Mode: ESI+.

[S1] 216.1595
92.9501/16,
93.0704/7 C7H9+,
97.0654/8 C6H9O+,
101.0603/43 C5H9O2+,
121.1014/74 C9H13+ (C2H9NO3 lost),
123.0807/100 C8H11O+ (C3H11NO2 lost),
133.9266/7,
142.1594/5,
151.9377/12,
157.0262/22,
163.1123/8 C11H15O+ (2 H2O + NH3 lost),
169.9896/7,
174.9783/7,
181.1221/8 C11H17O2+ (H2O + NH3 lost)
Interpretation: C11H22NO3+; most likely C11H18O3 as [M+NH4]+. No structure assigned. (p = 0.94). tR 255 s.
Candidates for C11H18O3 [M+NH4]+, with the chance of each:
  5% undecane-2,5,10-trione, CC(=O)CCCCC(=O)CCC(C)=O
  5% undecane-2,6,10-trione, CC(=O)CCCC(=O)CCCC(C)=O
  4% 5-acetylnonane-2,8-dione, CC(=O)CCC(CCC(C)=O)C(C)=O
  86% something else

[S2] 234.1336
83.0498/3,
89.0603/4,
101.0602/3,
111.0444/19 C6H7O2+,
129.0548/6 C6H9O3+,
155.0703/30 C8H11O3+ (C2H9NO2 lost),
173.0810/43 C8H13O4+ (C2H7NO lost),
199.0966/7 C10H15O4+ (H2O + NH3 lost),
217.1072/100 C10H17O5+ (NH3 lost)
Interpretation: The ion is C10H20NO5+. (p = 1.00). tR 277 s.

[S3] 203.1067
79.0548/5 C6H7+,
91.0548/10 C7H7+,
111.0446/4,
117.0701/6 C9H9+ (C4H6O2 lost),
129.0701/36 C10H9+ (C3H6O2 lost),
131.0857/8 C10H11+ (C3H4O2 lost),
142.0778/10 C11H10+•,
143.0858/5 C11H11+ (C2H4O2 lost),
157.1013/100 C12H13+ (CH2O2 lost),
159.0806/5 C11H11O+ (C2H4O lost),
167.0854/4 C13H11+ (2 H2O lost),
175.1119/7 C12H15O+ (CO lost),
185.0962/18 C13H13O+ (H2O lost),
203.1067/48 C13H15O2+ precursor
Interpretation: The ion is C13H15O2+. (p = 1.00). tR 261 s.

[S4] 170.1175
79.0549/36 C6H7+ (C3H9NO2 lost),
81.0705/14 C6H9+ (C3H7NO2 lost),
83.0861/53 C6H11+ (C3H5NO2 lost),
93.0704/17 C7H9+ (C2H7NO2 lost),
97.1016/100 C7H13+ (C2H3NO2 lost),
107.0859/92 C8H11+ (CH5NO2 lost),
110.0685/16,
124.1123/54 C8H14N+ (CH2O2 lost),
125.0963/97 C8H13O+ (CH3NO lost),
135.0805/44 C9H11O+ (H2O + NH3 lost),
142.1227/33 C8H16NO+ (CO lost),
152.1069/11 C9H14NO+ (H2O lost),
153.0910/22 C9H13O2+ (NH3 lost),
170.1176/81 C9H16NO2+ precursor
Interpretation: The ion is C9H16NO2+. (p = 1.00). tR 244 s.

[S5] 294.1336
95.0860/63 C7H11+,
108.0449/14 C6H6NO+,
143.0855/16 C11H11+,
145.1013/32 C11H13+,
157.1013/55 C12H13+,
185.0963/70 C13H13O+,
191.1066/12 C12H15O2+,
202.1227/32 C13H16NO+ (C2H4O4 lost),
203.1066/35 C13H15O2+ (C2H5NO3 lost),
220.1335/17 C13H18NO2+ (C2H2O3 lost),
230.1172/18,
231.1017/47 C14H15O3+ (CH5NO2 lost),
248.1282/100 C14H18NO3+ (CH2O2 lost),
294.1344/49 C15H20NO5+ precursor
Interpretation: The ion is C15H20NO5+. (p = 0.99). tR 280 s.

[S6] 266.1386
95.0860/28 C7H11+,
105.0704/11 C8H9+,
119.0859/10 C9H11+,
133.1013/71 C10H13+,
147.1168/12 C11H15+,
152.0710/9 C8H10NO2+,
157.1014/8 C12H13+,
174.1277/13 C12H16N+ (C2H4O4 lost),
175.1118/23 C12H15O+ (C2H5NO3 lost),
185.0963/7 C13H13O+ (CH7NO3 lost),
193.1225/86 C12H17O2+ (C2H3NO2 lost),
203.1064/5 C13H15O2+ (CH5NO2 lost),
220.1333/29 C13H18NO2+ (CH2O2 lost),
266.1387/100 C14H20NO4+ precursor
Interpretation: The ion is C14H20NO4+. (p = 0.99). tR 246 s.

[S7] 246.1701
101.0602/12 C5H9O2+,
109.1016/100 C8H13+,
119.0858/12 C9H11+,
139.1119/24 C9H15O+,
147.1169/13 C11H15+ (CH9NO4 lost),
154.1226/21 C9H16NO+ (C3H8O3 lost),
155.1067/46 C9H15O2+ (C3H9NO2 lost),
156.1384/28 C9H18NO+ (C3H6O3 lost),
172.1333/73 C9H18NO2+ (C3H6O2 lost),
173.1173/100 C9H17O3+ (C3H7NO lost),
174.1489/17 C9H20NO2+ (C3H4O2 lost),
211.1329/15 C12H19O3+ (H2O + NH3 lost),
229.1435/50 C12H21O4+ (NH3 lost),
246.1696/20 C12H24NO4+ precursor
Interpretation: The ion is C12H24NO4+. (p = 1.00). tR 274 s.

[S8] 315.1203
79.0549/2 C6H7+,
119.0858/2 C9H11+,
123.0811/1 C8H11O+,
133.0650/5 C9H9O+,
137.0599/2 C8H9O2+,
163.0724/11 C8H12NaO2+,
177.0893/2 C9H14NaO2+,
204.0754/2 C10H13NaO3+•,
205.0838/3 C10H14NaO3+,
229.0518/2,
232.9277/5,
250.8990/2,
250.9396/2,
315.1200/100 C16H20NaO5+ precursor
Interpretation: The ion is C16H20NaO5+. This ion alone may not settle the call. (p = 0.93). tR 287 s.

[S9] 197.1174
91.0547/3 C7H7+,
93.0704/8 C7H9+,
105.0703/5 C8H9+ (C3H8O3 lost),
107.0859/30 C8H11+ (C3H6O3 lost),
109.1015/3 C8H13+ (C3H4O3 lost),
119.0858/6 C9H11+ (C2H6O3 lost),
121.0651/3 C8H9O+ (C3H8O2 lost),
133.1013/31 C10H13+ (CH2O2 + H2O lost),
135.1169/50 C10H15+ (CH2O3 lost),
137.0961/6 C9H13O+ (C2H4O2 lost),
151.1117/5 C10H15O+ (CH2O2 lost),
161.0961/26 C11H13O+ (2 H2O lost),
179.1067/92 C11H15O2+ (H2O lost),
197.1172/100 C11H17O3+ precursor
Interpretation: Putatively Loliolide (C11H16O3, [M+H]+): CC1(C)CC(O)CC2(C)OC(=O)C=C12 Isomers are not excluded. Class: Organoheterocyclic compounds / Benzofurans. tR 297 s.

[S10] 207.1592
99.0811/13 C6H11O+,
116.9664/10,
117.0912/46 C6H13O2+ (C4H10O2 lost),
120.0813/8,
131.1068/100 C7H15O2+ (C3H8O2 lost),
137.0963/8 C9H13O+ (CH10O3 lost),
139.9825/11,
142.9778/8,
147.0806/18,
149.0962/13,
155.9769/22,
161.0961/12,
165.1136/7,
183.9721/18
Interpretation: C10H23O4+; most likely C10H22O4 as [M+H]+. No structure assigned. Class: Organooxygen compounds. (p = 0.95). tR 270 s.

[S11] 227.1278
107.0859/21 C8H11+,
109.0651/44 C7H9O+,
113.0600/34 C6H9O2+,
121.1015/40 C9H13+,
123.0807/100 C8H11O+,
125.0963/22 C8H13O+,
135.0806/27 C9H11O+ (C3H8O3 lost),
149.0962/41 C10H13O+ (C2H6O3 lost),
154.0863/31,
163.0021/21,
163.1117/28 C11H15O+ (CH2O2 + H2O lost),
169.0859/61 C9H13O3+ (C3H6O lost),
191.1068/35 C12H15O2+ (2 H2O lost),
227.1275/52 C12H19O4+ precursor
Interpretation: The ion is C12H19O4+. (p = 1.00). tR 302 s.

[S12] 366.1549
82.0294/5 C4H4NO+,
128.0344/10 C5H6NO3+,
145.1012/4 C11H13+,
168.0658/6 C8H10NO3+,
173.0962/4 C12H13O+,
191.1067/6 C12H15O2+,
246.1121/5,
274.1441/4 C16H20NO3+ (C2H4O4 lost),
292.1540/4,
302.1385/4,
320.1494/21 C17H22NO5+ (CH2O2 lost),
338.1602/9 C17H24NO6+ (CO lost),
348.1447/9 C18H22NO6+ (H2O lost),
366.1548/100 C18H24NO7+ precursor
Interpretation: C18H24NO7+; most likely C18H23NO7 as [M+H]+. No structure assigned. (p = 0.83). tR 296 s.

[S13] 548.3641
86.0970/4,
87.0446/9 C4H7O2+,
89.0603/100 C4H9O2+,
131.0712/6 C6H11O3+,
133.0861/87 C6H13O3+,
140.0689/4,
177.1124/29 C8H17O4+,
221.1383/7 C10H21O5+,
365.1660/4,
503.3072/18 C22H47O12+ (C2H7N lost),
548.3646/14 C24H54NO12+ precursor
Interpretation: C24H54NO12+; most likely C24H50O12 as [M+NH4]+. No structure assigned. Class: Organooxygen compounds. (p = 0.94). tR 258 s.
Candidates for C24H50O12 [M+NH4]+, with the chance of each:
  13% CCOCCOCCOCCOCCOCCOCCOCCOCCOCCOCCOCCO (in silico)
  87% something else

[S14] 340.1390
95.0860/48 C7H11+,
145.1011/16 C11H13+,
154.0499/17 C7H8NO3+,
157.1012/33 C12H13+,
185.0962/47 C13H13O+,
202.1226/31 C13H16NO+,
203.1067/29 C13H15O2+,
230.1175/33 C14H16NO2+,
231.1015/69 C14H15O3+,
248.1281/100 C14H18NO3+ (C2H4O4 lost),
249.1121/30 C14H17O4+ (C2H5NO3 lost),
266.1385/27 C14H20NO4+ (C2H2O3 lost),
276.1229/20 C15H18NO4+ (CH2O2 + H2O lost),
294.1334/57
Interpretation: The ion is C16H22NO7+. (p = 0.99). tR 284 s.

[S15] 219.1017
91.0548/7 C7H7+,
95.0498/15 C6H7O+,
111.0444/7 C6H7O2+,
117.0699/8 C9H9+,
131.0858/32 C10H11+ (C3H4O3 lost),
133.0649/10 C9H9O+ (C4H6O2 lost),
145.0648/6 C10H9O+ (C3H6O2 lost),
145.1012/23 C11H13+ (C2H2O3 lost),
155.0855/26 C12H11+ (CH2O2 + H2O lost),
159.0805/21 C11H11O+ (C2H4O2 lost),
173.0962/100 C12H13O+ (CH2O2 lost),
177.0914/9 C11H13O2+ (C2H2O lost),
201.0911/27 C13H13O2+ (H2O lost),
219.1013/82 C13H15O3+ precursor
Interpretation: The ion is C13H15O3+. (p = 1.00). tR 275 s.

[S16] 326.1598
95.0860/29 C7H11+,
133.1013/9 C10H13+,
161.0961/14 C11H13O+,
175.1118/25 C12H15O+,
193.1225/16 C12H17O2+,
202.1227/16 C13H16NO+,
203.1067/25 C13H15O2+,
220.1331/9 C13H18NO2+,
230.1176/10 C14H16NO2+ (C2H8O4 lost),
248.1281/20 C14H18NO3+ (C2H6O3 lost),
266.1386/12 C14H20NO4+ (C2H4O2 lost),
280.1543/46 C15H22NO4+ (CH2O2 lost),
294.1334/9,
326.1600/100 C16H24NO6+ precursor
Interpretation: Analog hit: 3-Pyrrolidineacetic acid, 2-carboxy-4-[(1Z,3E,5R)-5-carboxy-1-methyl-1,3-hexadien-1-yl]-, (2S,3S,4S)- | CC(=CC=CC(C)C(=O)O)C1CNC(C(=O)O)C1CC(=O)O | [M+H]+ | delta +14.0157 | +CH2. Formula C16H23NO6, [M+H]+. Probably one more CH2 (methylated form or homolog); the site is not known. Treat the relationship as a lead only. tR 264 s.

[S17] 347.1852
81.0706/64 C6H9+,
93.0704/59 C7H9+,
109.0650/87 C7H9O+,
117.0699/69 C9H9+,
121.0651/66 C8H9O+,
145.0651/60 C10H9O+,
159.0804/57 C11H11O+,
167.0703/100 C9H11O3+,
265.1584/82 C19H21O+ (CH6O4 lost),
283.1686/62,
293.1530/60,
311.1648/81 C20H23O3+ (2 H2O lost),
329.1759/65 C20H25O4+ (H2O lost),
347.1867/62 C20H27O5+ precursor
Interpretation: The ion is C20H27O5+. (p = 0.99). tR 306 s.
Candidates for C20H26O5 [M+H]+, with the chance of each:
  5% 19-Noraldosterone, O=CC12CC(O)C3C4CCC(=O)C=C4CCC3C1CCC2C(=O)CO
  5% uprolide N, C=C1C(=O)OC2C(=O)C(C)=CCCC(C)(O)C=CCC3(C)OC3CC12
  90% something else

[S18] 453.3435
89.0604/3,
100.1126/19 C6H14N+,
133.0859/3,
139.0863/3 C7H11N2O+,
182.1539/7 C11H20NO+,
209.1650/23 C12H21N2O+,
210.1489/22 C12H20NO2+,
226.1911/8 C12H24N3O+,
324.1431/2,
325.1474/5,
326.2815/3 C18H36N3O2+,
336.2277/8,
435.3331/30 C24H43N4O3+ (H2O lost),
453.3435/100 C24H45N4O4+ precursor
Interpretation: The ion is C24H45N4O4+. Class: Lactams. (p = 1.00). tR 284 s.

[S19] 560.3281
83.0497/7 C5H7O+,
87.0447/40 C4H7O2+,
89.0603/100 C4H9O2+,
99.0446/33 C5H7O2+,
111.0443/19 C6H7O2+,
125.0600/11 C7H9O2+,
131.0706/6 C6H11O3+,
133.0860/60 C6H13O3+,
151.0966/6 C6H15O4+,
155.0703/25 C8H11O3+,
173.0804/10 C8H13O4+,
177.1122/17 C8H17O4+,
349.1852/6,
543.3017/39 C24H47O13+ (NH3 lost)
Interpretation: C24H50NO13+; most likely C24H46O13 as [M+NH4]+. No structure assigned. (p = 0.97). tR 255 s.

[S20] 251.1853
81.0704/10 C6H9+,
85.0654/3,
99.0809/39 C6H11O+,
117.0913/100 C6H13O2+,
121.1016/3,
135.1016/5 C6H15O3+,
157.1219/6 C9H17O2+ (C3H10O3 lost),
175.1330/17 C9H19O3+ (C3H8O2 lost),
193.0836/15,
193.1437/4 C9H21O4+ (C3H6O lost),
219.0659/3,
233.1159/3,
233.1746/5 C12H25O4+ (H2O lost),
251.1852/27 C12H27O5+ precursor
Interpretation: C12H27O5+; most likely C12H26O5 as [M+H]+. No structure assigned. Class: Organooxygen compounds. (p = 0.95). tR 281 s.
Candidates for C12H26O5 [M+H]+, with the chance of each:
  29% CC(O)COCC(C)OC(C)COCC(C)O
  18% Tetrapropylene glycol, CC(O)COC(C)COC(C)COC(C)CO
  17% CC(O)COC(C)COCC(C)OCC(C)O
  9% 1-[2-[2-(2-hydroxypropoxy)propoxy]propoxy]propan-2-ol, CC(O)COCC(C)OCC(C)OCC(C)O
  9% 3-[3-[3-(3-hydroxypropoxy)propoxy]propoxy]propan-1-ol, OCCCOCCCOCCCOCCCO
  18% something else

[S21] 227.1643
93.0704/8 C7H9+,
99.0445/7 C5H7O2+,
107.0859/10 C8H11+,
109.1016/100 C8H13+,
121.1014/11 C9H13+,
123.0807/25 C8H11O+,
127.1119/39 C8H15O+,
133.1014/10 C10H13+ (C3H10O3 lost),
149.1325/13 C11H17+ (C2H6O3 lost),
151.1119/19 C10H15O+ (C3H8O2 lost),
167.1432/9 C11H19O+ (C2H4O2 lost),
173.1325/8 C13H17+ (3 H2O lost),
191.1430/8 C13H19O+ (2 H2O lost),
209.1535/18 C13H21O2+ (H2O lost)
Interpretation: Level 3: related to the [M+H]+ ion of 7-methylidene-10-oxo-4-propan-2-ylundec-5-enoic acid, C=C(C=CC(CCC(=O)O)C(C)C)CCC(C)=O, with -C2H2 (-26.0157 Da). Likely C13H22O3, observed as [M+H]+. The formula is firmer than the structure. tR 289 s.

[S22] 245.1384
79.0547/8 C6H7+,
83.0862/28 C6H11+,
97.1016/44 C7H13+,
107.0859/15 C8H11+,
111.0808/9 C7H11O+,
125.0963/54 C8H13O+,
135.0802/9 C9H11O+,
153.0911/8 C9H13O2+ (C3H8O3 lost),
171.1017/10 C9H15O3+ (C3H6O2 lost),
183.1009/10,
189.1121/55 C9H17O4+ (C3H4O lost),
201.1122/49 C10H17O4+ (C2H4O lost),
227.1269/21,
245.1379/100 C12H21O5+ precursor
Interpretation: The ion is C12H21O5+. (p = 0.99). tR 302 s.

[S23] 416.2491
87.0446/18 C4H7O2+,
89.0603/50 C4H9O2+,
103.0394/36 C4H7O3+,
103.0758/43 C5H11O2+,
117.0549/100 C5H9O3+,
133.0860/37 C6H13O3+,
147.0648/5 C6H11O4+,
147.1015/19 C7H15O3+,
161.0812/15 C7H13O4+,
167.0710/5 C9H11O3+,
177.1131/11 C8H17O4+,
296.1498/11,
345.1681/5,
399.2224/19 C17H35O10+ (NH3 lost)
Interpretation: C17H38NO10+; most likely C17H34O10 as [M+NH4]+. No structure assigned. (p = 0.92). tR 262 s.
Candidates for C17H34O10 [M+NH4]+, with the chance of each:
  21% COC(=O)COCCOCCOCCOCCOCCOCCOCCO
  10% O=COCCOCCOCCOCCOCCOCCOCCOCCO (in silico)
  5% O=C(O)CCOCCOCCOCCOCCOCCOCCOCCO
  64% something else

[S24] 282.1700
119.0859/12 C9H11+,
123.1171/17 C9H15+,
124.0396/15 C6H6NO2+,
124.1205/25,
161.0967/23 C11H13O+,
173.0962/15 C12H13O+,
190.0862/22,
209.1364/29,
218.1177/100 C13H16NO2+ (C2H8O2 lost),
220.1338/21 C13H18NO2+ (C2H6O2 lost),
236.1283/61 C13H18NO3+ (C2H6O lost),
246.1120/18,
264.1243/37,
282.1703/48 C15H24NO4+ precursor
Interpretation: The ion is C15H24NO4+. (p = 0.96). tR 271 s.

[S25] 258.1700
81.0705/28 C6H9+,
84.0814/4 C5H10N+,
88.0761/3,
95.0860/6 C7H11+,
101.0238/4,
123.1171/100 C9H15+,
241.1438/3,
258.1702/11 C13H24NO4+ precursor
Interpretation: The ion is C13H24NO4+. (p = 1.00). tR 256 s.

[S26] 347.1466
81.0706/1 C6H9+,
95.0496/1 C6H7O+,
107.0495/1 C7H7O+,
109.0651/1 C7H9O+,
123.0806/1 C8H11O+,
147.0803/1 C10H11O+,
243.0989/1 C13H16NaO3+,
303.1204/14 C15H20NaO5+ (C2H4O lost),
311.1256/3,
311.1640/1,
313.1958/1,
329.1364/15 C17H22NaO5+ (H2O lost),
329.1733/1,
347.1467/100 C17H24NaO6+ precursor
Interpretation: C17H24NaO6+; most likely C17H24O6 as [M+Na]+. No structure assigned. (p = 0.90). tR 272 s.
Candidates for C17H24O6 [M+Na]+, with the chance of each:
  16% Hydroxy neovasinin, CC(=CC(C)C(C)O)C1OCc2c(oc(=O)c(C)c2O)C1(C)O
  3% C=C1CC(O)C2C(OC(=O)C2(O)CC(C)O)C2C(=C)C(O)CC12
  81% something else

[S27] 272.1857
81.0705/30 C6H9+,
84.0813/7 C5H10N+,
95.0861/4,
111.0443/3,
115.0394/19 C5H7O3+,
123.1171/100 C9H15+,
133.0497/8 C5H9O4+,
209.1180/2,
255.1214/3,
255.1592/3,
272.1870/13 C14H26NO4+ precursor
Interpretation: The ion is C14H26NO4+. (p = 1.00). tR 309 s.

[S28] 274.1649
101.0602/30 C5H9O2+,
109.0651/12 C7H9O+,
111.0444/30 C6H7O2+,
111.0808/43 C7H11O+,
113.0601/49 C6H9O2+,
147.1168/12 C11H15+,
151.1117/16 C10H15O+,
175.1119/22 C12H15O+ (CH9NO4 lost),
193.1224/70 C12H17O2+ (CH7NO3 lost),
203.1066/13 C13H15O2+ (H9NO3 lost),
211.1329/39 C12H19O3+ (CH5NO2 lost),
221.1173/52 C13H17O3+ (2 H2O + NH3 lost),
239.1278/100 C13H19O4+ (H2O + NH3 lost),
257.1383/39 C13H21O5+ (NH3 lost)
Interpretation: The ion is C13H24NO5+. (p = 1.00). tR 302 s.

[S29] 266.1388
80.0502/10 C5H6N+,
95.0861/16 C7H11+,
119.0858/11 C9H11+,
126.0552/14 C6H8NO2+,
133.1014/21 C10H13+,
147.1168/8 C11H15+,
157.1013/8 C12H13+,
161.0961/8 C11H13O+,
175.1117/9 C12H15O+ (C2H5NO3 lost),
193.1225/23 C12H17O2+ (C2H3NO2 lost),
198.0761/8 C9H12NO4+ (C5H8 lost),
202.1229/8 C13H16NO+ (CH2O2 + H2O lost),
220.1333/60 C13H18NO2+ (CH2O2 lost),
266.1388/100 C14H20NO4+ precursor
Interpretation: Level 3: related to the [M+H]+ ion of 3-Pyrrolidineacetic acid, 2-carboxy-4-[(1Z,3E,5R)-5-carboxy-1-methyl-1,3-hexadien-1-yl]-, (2S,3S,4S)-, CC(=CC=CC(C)C(=O)O)C1CNC(C(=O)O)C1CC(=O)O, with -CH2O2 (-46.0055 Da). Formula C14H19NO4, [M+H]+. The scaffold is a hypothesis. tR 276 s.

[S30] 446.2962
87.0448/7 C4H7O2+,
89.0603/82 C4H9O2+,
103.0758/100 C5H11O2+,
113.0595/3,
117.0916/4 C6H13O2+,
119.1157/2,
133.0861/73 C6H13O3+,
140.0677/3,
147.1016/45 C7H15O3+,
177.1125/19 C8H17O4+,
221.1389/3,
270.9792/3,
429.2691/30,
446.2952/3 C19H44NO10+ precursor
Interpretation: C19H44NO10+; most likely C19H40O10 as [M+NH4]+. No structure assigned. Class: Organooxygen compounds. (p = 0.98). tR 269 s.
Candidates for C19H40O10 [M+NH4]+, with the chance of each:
  50% nonaethylene glycol monomethyl ether, COCCOCCOCCOCCOCCOCCOCCOCCOCCO
  50% something else

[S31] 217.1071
83.0497/15 C5H7O+,
85.0653/4,
89.0239/3,
89.0603/11 C4H9O2+,
101.0602/13 C5H9O2+,
111.0445/62 C6H7O2+,
111.0807/2,
113.0601/2,
127.0758/5 C7H11O2+ (C3H6O3 lost),
129.0549/17 C6H9O3+ (C4H8O2 lost),
155.0704/100 C8H11O3+ (C2H6O2 lost),
173.0810/97 C8H13O4+ (C2H4O lost),
199.0967/13 C10H15O4+ (H2O lost),
217.1070/86 C10H17O5+ precursor
Interpretation: The ion is C10H17O5+. (p = 0.99). tR 281 s.

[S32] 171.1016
83.0861/34 C6H11+ (C3H4O3 lost),
88.9532/28,
89.0715/7,
93.0704/30 C7H9+ (C2H6O3 lost),
97.0081/6,
106.9636/6,
107.0859/33 C8H11+ (CH2O2 + H2O lost),
111.0808/100 C7H11O+ (C2H4O2 lost),
120.0238/4,
125.0963/93 C8H13O+ (CH2O2 lost),
130.0081/6,
148.0186/12,
153.0910/25 C9H13O2+ (H2O lost),
171.1011/3 C9H15O3+ precursor
Interpretation: Level 3: related to the [M+H]+ ion of 3-phenyllactic acid, O=C(O)C(O)Cc1ccccc1, with +H4 (+4.0313 Da). That gives C9H14O3 ([M+H]+). Treat the relationship as a lead only. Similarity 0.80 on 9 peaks. tR 256 s.

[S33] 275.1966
87.0923/5 C4H11N2+,
96.0813/4 C6H10N+,
114.0917/100 C6H12NO+,
131.0817/3,
161.0920/4,
175.1442/91 C8H19N2O2+,
210.9504/5,
219.1341/51 C9H19N2O4+ (C4H8 lost),
275.1966/15 C13H27N2O4+ precursor
Interpretation: C13H27N2O4+; most likely C13H26N2O4 as [M+H]+. No structure assigned. (p = 0.91). tR 314 s.

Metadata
Species: Pseudo-nitzschia multiseries
Acquired on: Q Exactive
Extract: 20% methanol
Method: Q Exactive, positive mode, top5 DDA
Material: cell extract
Title: Pseudonitzschia Cell Extracts 191228
Keywords: Pseudo-Nitzschia, Metabolomics, GNPS
